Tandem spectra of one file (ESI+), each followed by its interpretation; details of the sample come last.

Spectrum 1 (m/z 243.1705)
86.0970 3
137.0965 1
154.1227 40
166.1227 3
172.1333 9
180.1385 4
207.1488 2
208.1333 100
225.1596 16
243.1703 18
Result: Likely formula C12H22N2O3 ([M+H]+, ion C12H23N2O3+). Likely class: Carboxylic acids and derivatives. (p = 0.78). Observed at 129 s.
Assigned peaks: 154.1227 = C9H16NO+ loss of C3H7NO2; 172.1333 = C9H18NO2+ loss of C3H5NO; 208.1333 = C12H18NO2+ loss of H2O + NH3; 225.1596 = C12H21N2O2+ loss of H2O; 243.1703 = precursor
Possible structures for C12H22N2O3 [M+H]+ (probability): CC(N)C(=O)NCC1(CC(=O)O)CCCCC1 19%; 2-[1-[(3-aminopropanoylamino)methyl]cyclohexyl]acetic acid, NCCC(=O)NCC1(CC(=O)O)CCCCC1 15%; other 66%

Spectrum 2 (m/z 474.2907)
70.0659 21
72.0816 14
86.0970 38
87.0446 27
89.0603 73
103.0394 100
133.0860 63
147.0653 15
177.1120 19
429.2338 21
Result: Composition C20H44NO11+; not identified further. (p = 0.96). Observed at 150 s.
Assigned peaks: 87.0446 = C4H7O2+; 89.0603 = C4H9O2+; 103.0394 = C4H7O3+; 133.0860 = C6H13O3+; 147.0653 = C6H11O4+; 177.1120 = C8H17O4+; 429.2338 = C18H37O11+ loss of C2H7N

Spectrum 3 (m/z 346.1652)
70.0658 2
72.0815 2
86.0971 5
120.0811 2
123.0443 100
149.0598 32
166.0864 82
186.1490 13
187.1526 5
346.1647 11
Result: Composition C19H24NO5+; not identified further. (p = 0.99). Observed at 134 s.
Assigned peaks: 86.0971 = C5H12N+; 123.0443 = C7H7O2+; 149.0598 = C9H9O2+; 166.0864 = C9H12NO2+; 346.1647 = precursor

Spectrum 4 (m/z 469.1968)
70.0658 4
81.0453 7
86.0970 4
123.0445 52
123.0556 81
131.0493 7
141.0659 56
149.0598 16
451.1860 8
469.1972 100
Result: Formula C25H28N2O7 ([M+H]+), rings plus double bonds: 13. No structure assigned. Observed at 155 s.
Assigned peaks: 70.0658 = C4H8N+; 81.0453 = C4H5N2+; 86.0970 = C5H12N+; 123.0445 = C7H7O2+; 123.0556 = C6H7N2O+; 131.0493 = C9H7O+; 141.0659 = C6H9N2O2+; 149.0598 = C9H9O2+; 451.1860 = C25H27N2O6+ loss of H2O; 469.1972 = precursor

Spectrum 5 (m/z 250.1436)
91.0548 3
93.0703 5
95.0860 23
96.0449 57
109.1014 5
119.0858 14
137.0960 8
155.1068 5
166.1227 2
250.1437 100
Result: Composition C14H20NO3+; not identified further. (p = 0.99). Observed at 140 s.
Assigned peaks: 91.0548 = C7H7+; 93.0703 = C7H9+; 95.0860 = C7H11+; 96.0449 = C5H6NO+; 109.1014 = C8H13+; 119.0858 = C9H11+; 137.0960 = C9H13O+; 155.1068 = C9H15O2+ loss of C5H5NO; 166.1227 = C10H16NO+ loss of C4H4O2; 250.1437 = precursor

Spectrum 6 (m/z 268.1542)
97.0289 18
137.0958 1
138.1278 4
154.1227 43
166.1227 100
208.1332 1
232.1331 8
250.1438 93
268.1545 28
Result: Likely formula C14H21NO4 ([M+H]+, ion C14H22NO4+). (p = 0.97). Observed at 170 s.
Assigned peaks: 97.0289 = C5H5O2+; 138.1278 = C9H16N+; 154.1227 = C9H16NO+; 166.1227 = C10H16NO+; 232.1331 = C14H18NO2+ loss of 2 H2O; 250.1438 = C14H20NO3+ loss of H2O; 268.1545 = precursor

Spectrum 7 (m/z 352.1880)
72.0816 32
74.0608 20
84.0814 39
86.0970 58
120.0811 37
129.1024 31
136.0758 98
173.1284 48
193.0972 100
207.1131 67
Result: Likely formula C17H25N3O5 ([M+H]+, ion C17H26N3O5+). (p = 0.96). Observed at 138 s.
Assigned peaks: 72.0816 = C4H10N+; 74.0608 = C3H8NO+; 84.0814 = C5H10N+; 86.0970 = C5H12N+; 120.0811 = C8H10N+; 129.1024 = C6H13N2O+; 136.0758 = C8H10NO+; 173.1284 = C8H17N2O2+; 193.0972 = C10H13N2O2+; 207.1131 = C11H15N2O2+

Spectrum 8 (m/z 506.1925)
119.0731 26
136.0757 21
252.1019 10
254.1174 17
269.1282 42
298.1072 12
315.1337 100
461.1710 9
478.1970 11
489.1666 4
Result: Likely formula C27H27N3O7 ([M+H]+, ion C27H28N3O7+). (p = 0.98). Observed at 140 s.
Assigned peaks: 119.0731 = C8H9N+•; 136.0757 = C8H10NO+; 252.1019 = C16H14NO2+; 254.1174 = C16H16NO2+; 269.1282 = C16H17N2O2+; 298.1072 = C17H16NO4+; 315.1337 = C17H19N2O4+; 461.1710 = C26H25N2O6+ loss of CH3NO; 478.1970 = C26H28N3O6+ loss of CO; 489.1666 = C27H25N2O7+ loss of NH3
Possible structures for C27H27N3O7 [M+H]+ (probability): NC1Cc2ccc(O)c(c2)Oc2ccc(cc2)CC(C(=O)O)NC(=O)C(Cc2ccc(O)cc2)NC1=O (in silico) 14%; NC1Cc2ccc(cc2)Oc2cc(ccc2O)CC(C(=O)O)N=C(O)C(Cc2ccc(O)cc2)N=C1O (in silico) 3%; other 83%

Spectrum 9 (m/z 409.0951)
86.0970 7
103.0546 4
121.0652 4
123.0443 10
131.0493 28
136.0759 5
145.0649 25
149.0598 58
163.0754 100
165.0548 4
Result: Composition C19H21O8S+; not identified further. (p = 0.95). Observed at 168 s.
Assigned peaks: 103.0546 = C8H7+; 123.0443 = C7H7O2+; 131.0493 = C9H7O+; 145.0649 = C10H9O+; 149.0598 = C9H9O2+; 163.0754 = C10H11O2+; 165.0548 = C9H9O3+

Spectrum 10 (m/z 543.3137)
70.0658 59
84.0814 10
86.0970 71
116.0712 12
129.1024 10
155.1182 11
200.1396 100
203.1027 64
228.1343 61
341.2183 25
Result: Likely formula C24H42N6O8 ([M+H]+, ion C24H43N6O8+). Likely class: Polypeptides. (p = 0.98). Observed at 150 s.
Assigned peaks: 70.0658 = C4H8N+; 84.0814 = C5H10N+; 86.0970 = C5H12N+; 116.0712 = C5H10NO2+; 129.1024 = C6H13N2O+; 155.1182 = C8H15N2O+; 200.1396 = C9H18N3O2+; 203.1027 = C8H15N2O4+; 228.1343 = C10H18N3O3+

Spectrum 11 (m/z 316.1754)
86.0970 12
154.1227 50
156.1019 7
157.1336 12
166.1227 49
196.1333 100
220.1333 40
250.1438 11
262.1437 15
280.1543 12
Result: Composition C15H26NO6+; not identified further. (p = 0.95). Observed at 147 s.
Assigned peaks: 86.0970 = C5H12N+; 154.1227 = C9H16NO+; 156.1019 = C8H14NO2+; 166.1227 = C10H16NO+; 196.1333 = C11H18NO2+; 220.1333 = C13H18NO2+ loss of C2H8O4; 250.1438 = C14H20NO3+ loss of CH6O3; 262.1437 = C15H20NO3+ loss of 3 H2O; 280.1543 = C15H22NO4+ loss of 2 H2O

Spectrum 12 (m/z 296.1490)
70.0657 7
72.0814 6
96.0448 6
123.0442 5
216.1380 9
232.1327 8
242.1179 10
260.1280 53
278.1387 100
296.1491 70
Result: Likely formula C15H21NO5 ([M+H]+, ion C15H22NO5+). (p = 0.92). Observed at 152 s.
Assigned peaks: 70.0657 = C4H8N+; 72.0814 = C4H10N+; 96.0448 = C5H6NO+; 123.0442 = C7H7O2+; 216.1380 = C14H18NO+ loss of CH4O4; 232.1327 = C14H18NO2+ loss of CH2O2 + H2O; 242.1179 = C15H16NO2+ loss of 3 H2O; 260.1280 = C15H18NO3+ loss of 2 H2O; 278.1387 = C15H20NO4+ loss of H2O; 296.1491 = precursor

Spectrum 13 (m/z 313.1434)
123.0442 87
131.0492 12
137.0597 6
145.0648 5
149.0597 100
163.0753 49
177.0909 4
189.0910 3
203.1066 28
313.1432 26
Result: Composition C19H21O4+; not identified further. (p = 1.00). Observed at 169 s.
Assigned peaks: 123.0442 = C7H7O2+; 131.0492 = C9H7O+; 137.0597 = C8H9O2+; 145.0648 = C10H9O+; 149.0597 = C9H9O2+; 163.0753 = C10H11O2+; 177.0909 = C11H13O2+; 203.1066 = C13H15O2+; 313.1432 = precursor

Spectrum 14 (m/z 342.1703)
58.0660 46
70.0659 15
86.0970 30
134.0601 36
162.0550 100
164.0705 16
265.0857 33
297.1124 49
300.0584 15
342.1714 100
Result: Composition C20H24NO4+; not identified further. (p = 0.91). Observed at 147 s.
Assigned peaks: 58.0660 = C3H8N+; 70.0659 = C4H8N+; 86.0970 = C5H12N+; 134.0601 = C8H8NO+; 162.0550 = C9H8NO2+; 164.0705 = C9H10NO2+; 265.0857 = C17H13O3+ loss of C3H11NO; 297.1124 = C18H17O4+ loss of C2H7N; 342.1714 = precursor

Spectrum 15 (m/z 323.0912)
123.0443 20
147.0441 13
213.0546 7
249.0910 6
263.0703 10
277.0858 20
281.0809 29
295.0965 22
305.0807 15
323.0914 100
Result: Composition C19H15O5+; not identified further. (p = 0.99). Observed at 165 s.
Assigned peaks: 123.0443 = C7H7O2+; 147.0441 = C9H7O2+; 213.0546 = C13H9O3+; 249.0910 = C17H13O2+ loss of C2H2O3; 263.0703 = C17H11O3+ loss of C2H4O2; 277.0858 = C18H13O3+ loss of CH2O2; 281.0809 = C17H13O4+ loss of C2H2O; 295.0965 = C18H15O4+ loss of CO; 305.0807 = C19H13O4+ loss of H2O; 323.0914 = precursor

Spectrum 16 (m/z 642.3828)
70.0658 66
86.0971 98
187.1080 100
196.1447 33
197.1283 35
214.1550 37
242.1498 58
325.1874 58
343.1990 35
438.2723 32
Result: Likely formula C29H51N7O9 ([M+H]+, ion C29H52N7O9+). Likely class: Carboxylic acids and derivatives. (p = 0.98). Observed at 166 s.
Assigned peaks: 70.0658 = C4H8N+; 86.0971 = C5H12N+; 187.1080 = C8H15N2O3+; 196.1447 = C10H18N3O+; 197.1283 = C10H17N2O2+; 214.1550 = C10H20N3O2+; 242.1498 = C11H20N3O3+; 325.1874 = C15H25N4O4+; 343.1990 = C15H27N4O5+; 438.2723 = C21H36N5O5+

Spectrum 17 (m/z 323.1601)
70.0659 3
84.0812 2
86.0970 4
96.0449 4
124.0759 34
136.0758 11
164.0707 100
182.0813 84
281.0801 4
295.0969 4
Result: Ion formula probably C16H23N2O5+. (p = 0.51). Observed at 158 s.
Assigned peaks: 86.0970 = C5H12N+; 124.0759 = C7H10NO+; 136.0758 = C8H10NO+; 164.0707 = C9H10NO2+; 182.0813 = C9H12NO3+

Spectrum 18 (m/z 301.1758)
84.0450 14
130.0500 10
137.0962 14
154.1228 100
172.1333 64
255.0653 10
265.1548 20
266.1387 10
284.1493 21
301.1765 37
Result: Likely formula C14H24N2O5 ([M+H]+, ion C14H25N2O5+). Likely class: Carboxylic acids and derivatives. (p = 0.98). Observed at 135 s.
Assigned peaks: 84.0450 = C4H6NO+; 130.0500 = C5H8NO3+; 137.0962 = C9H13O+; 154.1228 = C9H16NO+; 172.1333 = C9H18NO2+; 265.1548 = C14H21N2O3+ loss of 2 H2O; 266.1387 = C14H20NO4+ loss of H2O + NH3; 284.1493 = C14H22NO5+ loss of NH3; 301.1765 = precursor
Possible structures for C14H24N2O5 [M+H]+ (probability): NC(CCC(=O)NCC1(CC(=O)O)CCCCC1)C(=O)O (in silico) 22%; other 78%

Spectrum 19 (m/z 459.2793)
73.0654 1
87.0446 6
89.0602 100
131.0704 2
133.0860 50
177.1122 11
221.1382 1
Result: decaethylene glycol, OCCOCCOCCOCCOCCOCCOCCOCCOCCOCCO; C20H42O11, [M+H]+. No standard was run. Likely class: Organooxygen compounds. (p = 0.92). Observed at 154 s.
Assigned peaks: 87.0446 = C4H7O2+; 89.0602 = C4H9O2+ (*CCOCCO); 133.0860 = C6H13O3+ (*CCOCCOCCO); 177.1122 = C8H17O4+ (*CCOCCOCCOCCO)
Possible structures for C20H42O11 [M+H]+ (probability): decaethylene glycol, OCCOCCOCCOCCOCCOCCOCCOCCOCCOCCO 92%; other 8%

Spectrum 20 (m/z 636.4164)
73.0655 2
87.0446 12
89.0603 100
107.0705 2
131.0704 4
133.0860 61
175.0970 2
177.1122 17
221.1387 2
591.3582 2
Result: Likely formula C28H58O14 ([M+NH4]+, ion C28H62NO14+). Likely class: Organooxygen compounds. (p = 0.94). Observed at 169 s.
Assigned peaks: 87.0446 = C4H7O2+; 89.0603 = C4H9O2+; 133.0860 = C6H13O3+; 177.1122 = C8H17O4+
Possible structures for C28H58O14 [M+NH4]+ (probability): CCOCCOCCOCCOCCOCCOCCOCCOCCOCCOCCOCCOCCOCCO 19%; OCCOCCOCCOCCOCCOCCOCCCCOCCOCCOCCOCCOCCOCCO (in silico) 13%; other 68%

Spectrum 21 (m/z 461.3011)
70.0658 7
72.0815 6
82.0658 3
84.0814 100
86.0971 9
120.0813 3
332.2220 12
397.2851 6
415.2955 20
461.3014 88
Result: Ion C26H41N2O5+; neutral C26H40N2O5, RDBE 8; structure open. Observed at 165 s.
Assigned peaks: 70.0658 = C4H8N+; 72.0815 = C4H10N+; 84.0814 = C5H10N+; 86.0971 = C5H12N+; 332.2220 = C20H30NO3+; 397.2851 = C25H37N2O2+ loss of CH2O2 + H2O; 415.2955 = C25H39N2O3+ loss of CH2O2; 461.3014 = precursor

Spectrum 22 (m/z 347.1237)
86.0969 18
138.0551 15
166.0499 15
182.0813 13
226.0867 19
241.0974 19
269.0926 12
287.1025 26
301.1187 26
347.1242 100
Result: Likely formula C17H18N2O6 ([M+H]+, ion C17H19N2O6+). (p = 0.79). Observed at 151 s.
Assigned peaks: 86.0969 = C5H12N+; 138.0551 = C7H8NO2+; 166.0499 = C8H8NO3+; 182.0813 = C9H12NO3+; 226.0867 = C14H12NO2+; 241.0974 = C14H13N2O2+; 269.0926 = C15H13N2O3+ loss of C2H6O3; 287.1025 = C15H15N2O4+ loss of C2H4O2; 301.1187 = C16H17N2O4+ loss of CH2O2; 347.1242 = precursor

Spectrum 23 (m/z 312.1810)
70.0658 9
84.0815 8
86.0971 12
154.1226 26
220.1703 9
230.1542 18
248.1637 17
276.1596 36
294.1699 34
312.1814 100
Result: Composition C16H26NO5+; not identified further. (p = 0.99). Observed at 127 s.
Assigned peaks: 70.0658 = C4H8N+; 84.0815 = C5H10N+; 86.0971 = C5H12N+; 154.1226 = C9H16NO+; 220.1703 = C14H22NO+ loss of C2H4O4; 230.1542 = C15H20NO+ loss of CH6O4; 276.1596 = C16H22NO3+ loss of 2 H2O; 294.1699 = C16H24NO4+ loss of H2O; 312.1814 = precursor

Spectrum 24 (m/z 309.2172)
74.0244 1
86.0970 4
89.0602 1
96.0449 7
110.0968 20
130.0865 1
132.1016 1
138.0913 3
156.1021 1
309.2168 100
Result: Composition C17H29N2O3+; not identified further. (p = 0.92). Observed at 152 s.
Assigned peaks: 74.0244 = C2H4NO2+; 86.0970 = C5H12N+; 96.0449 = C5H6NO+; 110.0968 = C7H12N+; 130.0865 = C6H12NO2+; 132.1016 = C6H14NO2+; 138.0913 = C8H12NO+; 309.2168 = precursor

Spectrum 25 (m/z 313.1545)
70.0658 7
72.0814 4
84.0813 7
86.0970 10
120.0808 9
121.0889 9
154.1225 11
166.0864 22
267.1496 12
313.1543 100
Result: Likely formula C18H20N2O3 ([M+H]+, ion C18H21N2O3+). (p = 0.94). Observed at 144 s.
Assigned peaks: 70.0658 = C4H8N+; 72.0814 = C4H10N+; 84.0813 = C5H10N+; 86.0970 = C5H12N+; 120.0808 = C8H10N+; 121.0889 = C8H11N+•; 154.1225 = C9H16NO+; 166.0864 = C9H12NO2+; 267.1496 = C17H19N2O+ loss of CH2O2; 313.1543 = precursor
Possible structures for C18H20N2O3 [M+H]+ (probability): Phe-Phe, NC(Cc1ccccc1)C(=O)NC(Cc1ccccc1)C(=O)O 23%; other 77%

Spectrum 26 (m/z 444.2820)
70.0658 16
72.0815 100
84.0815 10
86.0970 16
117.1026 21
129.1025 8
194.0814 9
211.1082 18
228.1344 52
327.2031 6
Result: Likely formula C20H37N5O6 ([M+H]+, ion C20H38N5O6+). (p = 0.98). Observed at 129 s.
Assigned peaks: 70.0658 = C4H8N+; 72.0815 = C4H10N+; 84.0815 = C5H10N+; 86.0970 = C5H12N+; 117.1026 = C5H13N2O+; 129.1025 = C6H13N2O+; 194.0814 = C10H12NO3+; 211.1082 = C10H15N2O3+; 228.1344 = C10H18N3O3+; 327.2031 = C15H27N4O4+
Possible structures for C20H37N5O6 [M+H]+ (probability): CC(C)C(N)C(=O)NC(CCC(N)=O)C(=O)NC(C(=O)NC(C(=O)O)C(C)C)C(C)C (in silico) 17%; other 83%

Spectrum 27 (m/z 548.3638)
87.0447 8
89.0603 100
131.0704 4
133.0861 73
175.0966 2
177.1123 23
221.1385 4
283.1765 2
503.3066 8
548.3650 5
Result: Likely formula C24H50O12 ([M+NH4]+, ion C24H54NO12+). Likely class: Organooxygen compounds. (p = 0.95). Observed at 160 s.
Assigned peaks: 87.0447 = C4H7O2+; 89.0603 = C4H9O2+; 133.0861 = C6H13O3+; 177.1123 = C8H17O4+; 503.3066 = C22H47O12+ loss of C2H7N; 548.3650 = precursor
Possible structures for C24H50O12 [M+NH4]+ (probability): CCOCCOCCOCCOCCOCCOCCOCCOCCOCCOCCOCCO (in silico) 13%; other 87%

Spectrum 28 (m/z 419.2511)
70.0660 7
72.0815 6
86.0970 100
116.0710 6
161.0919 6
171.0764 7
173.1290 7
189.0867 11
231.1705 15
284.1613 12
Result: Likely formula C18H34N4O7 ([M+H]+, ion C18H35N4O7+). (p = 0.96). Observed at 125 s.
Assigned peaks: 70.0660 = C4H8N+; 72.0815 = C4H10N+; 86.0970 = C5H12N+; 116.0710 = C5H10NO2+; 161.0919 = C6H13N2O3+; 171.0764 = C7H11N2O3+; 173.1290 = C8H17N2O2+; 189.0867 = C7H13N2O4+; 231.1705 = C11H23N2O3+; 284.1613 = C13H22N3O4+
Possible structures for C18H34N4O7 [M+H]+ (probability): CC(C)CC(NC(=O)C(CO)NC(=O)C(N)C(C)O)C(=O)NC(C(=O)O)C(C)C (in silico) 6%; CCC(C)C(NC(=O)C(CO)NC(=O)C(N)C(C)O)C(=O)NC(C(=O)O)C(C)C (in silico) 5%; other 89%

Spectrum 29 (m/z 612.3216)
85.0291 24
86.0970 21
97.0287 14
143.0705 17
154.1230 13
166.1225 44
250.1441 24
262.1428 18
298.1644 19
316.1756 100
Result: Composition C27H50NO14+; not identified further. (p = 0.93). Observed at 144 s.
Assigned peaks: 85.0291 = C4H5O2+; 86.0970 = C5H12N+; 97.0287 = C5H5O2+; 143.0705 = C7H11O3+; 154.1230 = C9H16NO+; 166.1225 = C10H16NO+; 250.1441 = C14H20NO3+; 298.1644 = C15H24NO5+; 316.1756 = C15H26NO6+

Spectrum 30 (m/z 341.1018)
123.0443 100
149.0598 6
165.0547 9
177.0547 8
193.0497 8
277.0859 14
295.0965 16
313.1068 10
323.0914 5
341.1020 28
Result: Composition C19H17O6+; not identified further. (p = 0.99). Observed at 165 s.
Assigned peaks: 123.0443 = C7H7O2+; 149.0598 = C9H9O2+; 165.0547 = C9H9O3+; 177.0547 = C10H9O3+; 193.0497 = C10H9O4+; 277.0859 = C18H13O3+ loss of CH2O2 + H2O; 295.0965 = C18H15O4+ loss of CH2O2; 313.1068 = C18H17O5+ loss of CO; 323.0914 = C19H15O5+ loss of H2O; 341.1020 = precursor

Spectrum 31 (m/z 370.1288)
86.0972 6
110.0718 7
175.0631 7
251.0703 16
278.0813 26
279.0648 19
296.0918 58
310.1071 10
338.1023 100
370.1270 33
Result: Best formula C20H19NO6 as [M+H]+; not identified further. Observed at 146 s.
Assigned peaks: 86.0972 = C5H12N+; 251.0703 = C16H11O3+; 278.0813 = C17H12NO3+ loss of C3H8O3; 279.0648 = C17H11O4+ loss of C3H9NO2; 296.0918 = C17H14NO4+ loss of C3H6O2; 310.1071 = C18H16NO4+ loss of C2H4O2; 338.1023 = C19H16NO5+ loss of CH4O; 370.1270 = precursor

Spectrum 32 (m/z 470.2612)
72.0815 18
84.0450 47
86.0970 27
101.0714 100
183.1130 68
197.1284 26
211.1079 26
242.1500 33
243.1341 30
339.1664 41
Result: Likely formula C21H35N5O7 ([M+H]+, ion C21H36N5O7+). Likely class: Polypeptides. (p = 0.96). Observed at 167 s.
Assigned peaks: 72.0815 = C4H10N+; 84.0450 = C4H6NO+; 86.0970 = C5H12N+; 101.0714 = C4H9N2O+; 183.1130 = C9H15N2O2+; 197.1284 = C10H17N2O2+; 211.1079 = C10H15N2O3+; 242.1500 = C11H20N3O3+; 243.1341 = C11H19N2O4+; 339.1664 = C15H23N4O5+

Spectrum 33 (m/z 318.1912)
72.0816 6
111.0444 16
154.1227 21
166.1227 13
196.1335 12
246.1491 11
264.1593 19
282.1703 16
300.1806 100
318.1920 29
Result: Likely formula C15H27NO6 ([M+H]+, ion C15H28NO6+). (p = 0.95). Observed at 130 s.
Assigned peaks: 72.0816 = C4H10N+; 111.0444 = C6H7O2+; 154.1227 = C9H16NO+; 166.1227 = C10H16NO+; 196.1335 = C11H18NO2+; 246.1491 = C15H20NO2+ loss of H8O4; 264.1593 = C15H22NO3+ loss of 3 H2O; 282.1703 = C15H24NO4+ loss of 2 H2O; 300.1806 = C15H26NO5+ loss of H2O; 318.1920 = precursor

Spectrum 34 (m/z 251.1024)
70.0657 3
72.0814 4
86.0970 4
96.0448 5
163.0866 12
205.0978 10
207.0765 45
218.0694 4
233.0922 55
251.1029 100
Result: Composition C12H15N2O4+; not identified further. (p = 0.99). Observed at 143 s.
Assigned peaks: 70.0657 = C4H8N+; 72.0814 = C4H10N+; 96.0448 = C5H6NO+; 163.0866 = C9H11N2O+ loss of C3H4O3; 205.0978 = C11H13N2O2+ loss of CH2O2; 207.0765 = C10H11N2O3+ loss of C2H4O; 233.0922 = C12H13N2O3+ loss of H2O; 251.1029 = precursor

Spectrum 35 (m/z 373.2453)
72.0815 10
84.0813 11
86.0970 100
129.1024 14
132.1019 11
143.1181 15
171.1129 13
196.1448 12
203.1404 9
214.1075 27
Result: Likely formula C17H32N4O5 ([M+H]+, ion C17H33N4O5+). (p = 0.93). Observed at 138 s.
Assigned peaks: 72.0815 = C4H10N+; 84.0813 = C5H10N+; 86.0970 = C5H12N+; 129.1024 = C6H13N2O+; 132.1019 = C6H14NO2+; 143.1181 = C7H15N2O+; 171.1129 = C8H15N2O2+; 196.1448 = C10H18N3O+; 214.1075 = C10H16NO4+

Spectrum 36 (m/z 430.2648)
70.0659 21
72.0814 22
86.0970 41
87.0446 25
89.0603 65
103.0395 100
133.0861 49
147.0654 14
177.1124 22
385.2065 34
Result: Composition C18H40NO10+; not identified further. Likely class: Carboxylic acids and derivatives. (p = 1.00). Observed at 142 s.
Assigned peaks: 87.0446 = C4H7O2+; 89.0603 = C4H9O2+; 103.0395 = C4H7O3+; 133.0861 = C6H13O3+; 147.0654 = C6H11O4+; 177.1124 = C8H17O4+; 385.2065 = C16H33O10+ loss of C2H7N

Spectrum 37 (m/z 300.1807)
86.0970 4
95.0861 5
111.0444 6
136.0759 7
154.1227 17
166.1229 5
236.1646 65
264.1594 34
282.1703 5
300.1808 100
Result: Composition C15H26NO5+; not identified further. (p = 0.99) Co-elutes with scan 33, which gives this ion as a fragment: possibly formed in the source. Observed at 129 s.
Assigned peaks: 86.0970 = C5H12N+; 95.0861 = C7H11+; 111.0444 = C6H7O2+; 136.0759 = C8H10NO+; 154.1227 = C9H16NO+; 166.1229 = C10H16NO+; 236.1646 = C14H22NO2+ loss of CH2O2 + H2O; 264.1594 = C15H22NO3+ loss of 2 H2O; 282.1703 = C15H24NO4+ loss of H2O; 300.1808 = precursor

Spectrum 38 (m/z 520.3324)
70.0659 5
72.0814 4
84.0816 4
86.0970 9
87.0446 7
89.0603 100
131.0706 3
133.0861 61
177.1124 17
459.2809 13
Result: Composition C22H50NO12+; not identified further. Likely class: Organooxygen compounds. (p = 0.98). Observed at 155 s.
Assigned peaks: 87.0446 = C4H7O2+; 89.0603 = C4H9O2+; 133.0861 = C6H13O3+; 177.1124 = C8H17O4+; 459.2809 = C20H43O11+ loss of C2H7NO

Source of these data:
Organism or sample type: Homo sapiens
Instrument: Q Exactive
Extract: methanol-water (1:1)
Time: visit T1
Method: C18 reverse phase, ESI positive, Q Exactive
Treatment: anti-inflammatory diet
Clinical group: rheumatoid arthritis
Material: feces
Title: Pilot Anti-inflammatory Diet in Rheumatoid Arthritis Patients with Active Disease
Tags: rheumatoid arthritis, diet
